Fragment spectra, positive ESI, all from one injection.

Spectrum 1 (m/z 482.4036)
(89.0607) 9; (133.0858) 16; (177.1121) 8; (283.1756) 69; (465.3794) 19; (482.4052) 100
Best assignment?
C25H56NO7+; most likely C25H52O7 as [M+NH4]+. No structure assigned. Likely class: Organooxygen compounds. (p = 0.94). Elutes at 129 s.
Possible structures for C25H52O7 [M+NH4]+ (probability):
CCCCCCCCCCCCCOCCOCCOCCOCCOCCOCCO: 22%
CCCCCCCCCCCC(C)OCCOCCOCCOCCOCCOCCO (in silico): 10%
something else: 68%
Peaks:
482.4052: C25H56NO7+ (precursor)
465.3794: C25H53O7+ loss of NH3
283.1756: C12H27O7+

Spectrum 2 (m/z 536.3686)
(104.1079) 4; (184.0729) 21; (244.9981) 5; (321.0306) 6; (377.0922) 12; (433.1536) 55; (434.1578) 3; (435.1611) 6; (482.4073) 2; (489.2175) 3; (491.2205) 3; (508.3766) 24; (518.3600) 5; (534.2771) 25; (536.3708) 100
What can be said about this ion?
LPC 19:1, C27H54NO7P, [M+H]+; lysophosphatidylcholine by its class-specific fragments. Double-bond position and branching are not determined. Elutes at 129 s.
Peaks:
536.3708: C27H55NO7P+ (precursor)
518.3600: C27H53NO6P+ loss of H2O
508.3766: C26H55NO6P+ loss of CO
104.1079: C5H14NO+

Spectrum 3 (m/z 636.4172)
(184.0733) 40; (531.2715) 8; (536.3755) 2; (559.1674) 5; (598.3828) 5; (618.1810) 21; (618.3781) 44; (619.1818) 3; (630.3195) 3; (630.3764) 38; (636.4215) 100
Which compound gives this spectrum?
No confident match or formula. Elutes at 130 s.

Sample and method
Organism: Mus musculus
Study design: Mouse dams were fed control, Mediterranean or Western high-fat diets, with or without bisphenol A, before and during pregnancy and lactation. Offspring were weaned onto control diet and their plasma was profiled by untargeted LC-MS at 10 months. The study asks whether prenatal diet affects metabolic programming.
Treatment: maternal Western high-fat diet, no BPA
Time: 10 months
Material: plasma
Dataset: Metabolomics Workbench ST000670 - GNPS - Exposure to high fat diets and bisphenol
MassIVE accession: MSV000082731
